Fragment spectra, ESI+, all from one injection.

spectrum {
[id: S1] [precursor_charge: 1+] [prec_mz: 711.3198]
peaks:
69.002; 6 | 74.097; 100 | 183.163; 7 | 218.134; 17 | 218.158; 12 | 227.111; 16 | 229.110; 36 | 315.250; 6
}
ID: No annotation. Elutes at 48 s.

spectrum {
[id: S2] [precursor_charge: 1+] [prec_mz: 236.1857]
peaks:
55.055; 4 | 56.050; 2 | 58.065; 2 | 59.050; 18 C3H7O+ | 69.071; 3 | 70.066; 4 | 81.070; 4 | 96.081; 4 C6H10N+ |
98.097; 41 C6H12N+ | 110.071; 2 | 114.092; 8 C6H12NO+ | 116.107; 14 C6H14NO+ | 138.128; 5 C9H16N+ (loss of C2H10O4) | 156.138; 53 C9H18NO+ (loss of C2H8O3) | 160.133; 5 C8H18NO2+ (loss of C3H8O2) | 174.149; 100 C9H20NO2+ (loss of C2H6O2) |
178.123; 2 | 178.144; 2 | 218.117; 2 | 218.154; 7 | 218.176; 23 C11H24NO3+ (loss of H2O) | 236.186; 88 C11H26NO4+ precursor
}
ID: Ion C11H26NO4+, likely [M+H]+ of C11H25NO4; structure open. Confidence 0.97. Elutes at 39 s.
Candidates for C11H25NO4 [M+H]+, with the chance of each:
  0.38 CC(O)CN(CC(C)O)CC(C)OCCO
  0.62 none of these

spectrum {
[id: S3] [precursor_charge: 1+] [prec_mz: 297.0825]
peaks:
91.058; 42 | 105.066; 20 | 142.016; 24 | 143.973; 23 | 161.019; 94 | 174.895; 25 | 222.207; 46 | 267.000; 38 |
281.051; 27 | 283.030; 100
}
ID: Unknown. Elutes at 32 s.

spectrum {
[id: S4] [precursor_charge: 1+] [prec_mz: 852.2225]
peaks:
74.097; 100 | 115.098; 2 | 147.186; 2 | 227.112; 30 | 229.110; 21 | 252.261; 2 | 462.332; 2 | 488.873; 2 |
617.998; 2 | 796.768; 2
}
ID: No confident match or formula. Elutes at 46 s.

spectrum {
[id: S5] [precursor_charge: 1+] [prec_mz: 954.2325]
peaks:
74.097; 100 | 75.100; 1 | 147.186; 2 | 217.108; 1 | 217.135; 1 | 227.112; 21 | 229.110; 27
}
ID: Unassigned. Elutes at 43 s.

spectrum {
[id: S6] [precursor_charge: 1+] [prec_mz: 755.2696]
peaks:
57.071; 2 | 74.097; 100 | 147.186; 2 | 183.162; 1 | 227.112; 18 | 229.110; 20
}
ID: Unassigned. Elutes at 45 s.

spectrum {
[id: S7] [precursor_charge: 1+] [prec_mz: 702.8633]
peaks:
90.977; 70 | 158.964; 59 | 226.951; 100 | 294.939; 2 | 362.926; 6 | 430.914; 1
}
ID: No annotation. Elutes at 35 s.

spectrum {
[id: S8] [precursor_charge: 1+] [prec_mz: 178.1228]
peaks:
57.034; 1 | 57.070; 1 | 58.066; 19 C3H8N+ | 59.073; 2 | 72.081; 2 | 84.081; 1 | 88.022; 4 | 91.055; 12 C7H7+ (loss of C4H9NO) |
92.050; 2 | 94.065; 3 C6H8N+ (loss of C5H8O) | 98.097; 1 | 119.049; 43 C8H7O+ (loss of C3H9N) | 120.057; 2 | 120.081; 2 C8H10N+ (loss of C3H6O) | 121.089; 2 | 132.102; 1 |
136.112; 2 | 150.026; 2 | 160.075; 1 | 160.112; 2 | 161.070; 1 | 178.122; 100 C11H16NO+ precursor
}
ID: Composition C11H16NO+; not identified further. Confidence 1.00. Elutes at 39 s.
Candidates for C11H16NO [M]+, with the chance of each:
  0.34 (3-formylphenyl)methyl-trimethylazanium, C[N+](C)(C)Cc1cccc(C=O)c1
  0.27 (2-formylphenyl)methyl-trimethylazanium, C[N+](C)(C)Cc1ccccc1C=O
  0.16 trimethyl(phenacyl)azanium, C[N+](C)(C)CC(=O)c1ccccc1
  0.04 (4-formylphenyl)methyl-trimethylazanium, C[N+](C)(C)Cc1ccc(C=O)cc1
  0.19 none of these

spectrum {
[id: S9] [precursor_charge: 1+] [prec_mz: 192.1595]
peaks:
55.055; 3 | 58.066; 13 | 59.050; 14 C3H7O+ | 69.070; 3 | 70.066; 3 | 72.045; 3 | 81.070; 4 C6H9+ | 86.061; 3 |
96.081; 3 C6H10N+ (loss of C3H12O3) | 98.097; 52 C6H12N+ (loss of C3H10O3) | 105.070; 2 | 107.049; 2 | 114.092; 5 C6H12NO+ (loss of C3H10O2) | 116.107; 20 C6H14NO+ (loss of C3H8O2) | 133.065; 9 | 134.097; 6 |
134.117; 2 | 138.128; 3 C9H16N+ (loss of 3 H2O) | 156.138; 28 C9H18NO+ (loss of 2 H2O) | 174.092; 3 | 174.149; 95 C9H20NO2+ (loss of H2O) | 192.159; 100 C9H22NO3+ precursor
}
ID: Neutral formula C9H21NO3 ([M+H]+); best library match Triisopropanolamine, SMILES CC(O)CN(CC(C)O)CC(C)O. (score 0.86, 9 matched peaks). Elutes at 38 s.

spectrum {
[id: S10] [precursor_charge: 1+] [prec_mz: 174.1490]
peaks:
55.055; 2 C4H7+ | 56.050; 1 C3H6N+ | 57.071; 1 | 58.066; 8 C3H8N+ | 59.050; 5 C3H7O+ | 69.070; 1 C5H9+ | 70.066; 2 C4H8N+ | 72.045; 2 C3H6NO+ |
81.071; 2 C6H9+ (loss of C3H11NO2) | 96.081; 2 C6H10N+ (loss of C3H10O2) | 98.097; 23 C6H12N+ (loss of C3H8O2) | 112.113; 3 C7H14N+ (loss of C2H6O2) | 113.963; 1 | 114.092; 5 C6H12NO+ (loss of C3H8O) | 116.107; 7 C6H14NO+ (loss of C3H6O) | 118.065; 2 |
132.081; 5 | 138.127; 2 | 151.938; 1 | 156.138; 31 C9H18NO+ (loss of H2O) | 159.104; 1 | 174.148; 100 C9H20NO2+ precursor
}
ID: Composition C9H20NO2+; not identified further. Confidence 1.00. May be an in-source fragment of S9. Elutes at 38 s.

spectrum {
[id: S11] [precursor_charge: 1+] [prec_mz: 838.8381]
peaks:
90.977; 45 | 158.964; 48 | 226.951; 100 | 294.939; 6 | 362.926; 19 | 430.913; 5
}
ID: Not annotated. Elutes at 35 s.

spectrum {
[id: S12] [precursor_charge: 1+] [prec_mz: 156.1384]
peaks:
55.055; 3 | 58.066; 100 C3H8N+ (loss of C6H10O) | 69.071; 1 | 83.050; 8 C5H7O+ (loss of C4H11N) | 84.081; 1 | 86.097; 1 | 96.081; 2 | 98.097; 50 C6H12N+ (loss of C3H6O) |
100.113; 1 | 110.096; 1 | 138.128; 2 | 156.138; 42 C9H18NO+ precursor
}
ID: Composition C9H18NO+; not identified further. Possibly formed in the source. Confidence 1.00. Elutes at 39 s.

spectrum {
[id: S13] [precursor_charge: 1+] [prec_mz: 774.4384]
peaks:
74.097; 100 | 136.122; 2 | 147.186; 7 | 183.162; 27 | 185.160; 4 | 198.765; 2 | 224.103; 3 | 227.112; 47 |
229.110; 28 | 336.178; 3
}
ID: No annotation. Elutes at 48 s.

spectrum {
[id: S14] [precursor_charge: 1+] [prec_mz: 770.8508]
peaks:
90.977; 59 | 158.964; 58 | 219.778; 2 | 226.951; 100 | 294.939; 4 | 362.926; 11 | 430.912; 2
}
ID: No annotation. Elutes at 36 s.

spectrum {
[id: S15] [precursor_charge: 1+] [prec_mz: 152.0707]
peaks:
79.055; 3 | 81.034; 2 | 92.050; 8 C6H6N+ (loss of C2H4O2) | 94.066; 4 C6H8N+ (loss of C2H2O2) | 96.045; 2 | 96.081; 5 C6H10N+ (loss of C2O2) | 106.065; 10 C7H8N+ (loss of CH2O2) | 107.049; 22 C7H7O+ (loss of CH3NO) |
107.068; 4 | 108.081; 4 | 109.011; 2 | 109.052; 2 | 110.097; 2 | 123.068; 3 | 124.022; 8 | 124.076; 21 C7H10NO+ (loss of CO) |
124.095; 3 | 134.060; 100 C8H8NO+ (loss of H2O) | 134.096; 50 | 135.064; 20 | 137.084; 10 | 152.071; 35 C8H10NO2+ precursor
}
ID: Composition C8H10NO2+; not identified further. This ion alone may not settle the call. Confidence 0.98. Elutes at 38 s.

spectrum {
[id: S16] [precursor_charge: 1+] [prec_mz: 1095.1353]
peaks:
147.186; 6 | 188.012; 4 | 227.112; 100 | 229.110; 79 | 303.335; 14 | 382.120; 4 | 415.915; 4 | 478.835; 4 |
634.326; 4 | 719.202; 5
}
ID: Unknown. Elutes at 44 s.

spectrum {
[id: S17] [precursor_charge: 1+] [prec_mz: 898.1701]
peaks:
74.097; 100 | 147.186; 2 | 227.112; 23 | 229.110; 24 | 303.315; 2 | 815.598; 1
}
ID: No annotation. Elutes at 45 s.

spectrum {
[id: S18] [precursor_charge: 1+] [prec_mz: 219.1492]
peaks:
69.071; 18 C5H9+ | 84.081; 2 | 106.065; 15 C7H8N+ | 110.072; 1 | 112.076; 74 C6H10NO+ | 134.060; 100 C8H8NO+ (loss of C5H11N) | 176.106; 2 | 219.149; 14 C13H19N2O+ precursor
}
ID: Ion C13H19N2O+, likely [M+H]+ of C13H18N2O; structure open. Confidence 0.96. Elutes at 36 s.
Candidates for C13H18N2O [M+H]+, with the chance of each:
  0.17 N-methyl-N-phenylpiperidine-1-carboxamide, CN(C(=O)N1CCCCC1)c1ccccc1
  0.83 none of these

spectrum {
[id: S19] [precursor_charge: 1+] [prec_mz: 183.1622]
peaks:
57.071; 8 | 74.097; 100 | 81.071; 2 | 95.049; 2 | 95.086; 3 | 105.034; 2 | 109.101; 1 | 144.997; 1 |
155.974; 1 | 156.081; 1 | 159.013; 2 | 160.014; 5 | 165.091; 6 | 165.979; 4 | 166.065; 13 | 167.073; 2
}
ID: Not annotated. Elutes at 41 s.

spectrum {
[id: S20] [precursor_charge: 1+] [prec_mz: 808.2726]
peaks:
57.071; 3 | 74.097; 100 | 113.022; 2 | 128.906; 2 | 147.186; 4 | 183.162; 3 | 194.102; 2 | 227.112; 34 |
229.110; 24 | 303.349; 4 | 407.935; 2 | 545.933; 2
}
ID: Unassigned. Elutes at 47 s.

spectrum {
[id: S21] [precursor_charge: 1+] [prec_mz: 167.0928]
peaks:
58.066; 5 C3H8N+ | 79.055; 4 | 81.045; 42 C4H5N2+ (loss of C3H6N2O) | 84.960; 6 | 95.061; 5 C5H7N2+ (loss of C2H4N2O) | 107.061; 3 | 107.086; 4 | 108.081; 3 |
109.076; 100 C6H9N2+ (loss of CH2N2O) | 121.076; 3 | 121.101; 3 | 122.060; 13 | 122.071; 62 C6H8N3+ (loss of CH3NO) | 122.097; 3 | 139.098; 75 C6H11N4+ (loss of CO) | 139.123; 5 |
144.001; 5 | 149.070; 17 | 149.107; 13 | 149.117; 5 | 150.091; 3 | 167.094; 86 C7H11N4O+ precursor
}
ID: Best ion formula, uncertain: C7H11N4O+. Confidence 0.85. Elutes at 37 s.

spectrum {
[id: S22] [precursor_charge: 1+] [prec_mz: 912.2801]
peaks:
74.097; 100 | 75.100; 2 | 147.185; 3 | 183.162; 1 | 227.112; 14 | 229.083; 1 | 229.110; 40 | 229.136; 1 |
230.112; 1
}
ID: Unassigned. Elutes at 45 s.

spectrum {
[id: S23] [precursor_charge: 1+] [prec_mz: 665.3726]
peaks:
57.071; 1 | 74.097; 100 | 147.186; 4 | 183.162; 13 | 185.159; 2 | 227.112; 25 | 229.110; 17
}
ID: Unknown. Elutes at 46 s.

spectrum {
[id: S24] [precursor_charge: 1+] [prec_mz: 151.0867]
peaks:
79.055; 3 | 89.060; 1 | 94.066; 2 | 100.025; 1 | 106.065; 27 C7H8N+ (loss of CH3NO) | 123.092; 22 C7H11N2+ (loss of CO) | 128.019; 2 | 133.076; 22 C8H9N2+ (loss of H2O) |
134.060; 100 C8H8NO+ (loss of NH3) | 151.086; 23 C8H11N2O+ precursor
}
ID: Composition C8H11N2O+; not identified further. Confidence 0.99. Elutes at 38 s.

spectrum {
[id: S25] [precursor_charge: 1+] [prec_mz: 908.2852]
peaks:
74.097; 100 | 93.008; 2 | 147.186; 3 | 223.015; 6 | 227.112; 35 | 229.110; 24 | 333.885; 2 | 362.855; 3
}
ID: Unknown. Elutes at 43 s.

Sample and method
Acquired on: Q Exactive HF
Study design: Exo-metabolomics of culture supernatant from iron oxidizing bacteria, compared with medium blanks. Supernatants were solid phase extracted and analysed by untargeted LC-MS/MS.
Preparation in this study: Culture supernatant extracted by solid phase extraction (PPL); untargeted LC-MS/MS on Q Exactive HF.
Material: culture supernatant
Extract: solid phase extraction (PPL)
Study: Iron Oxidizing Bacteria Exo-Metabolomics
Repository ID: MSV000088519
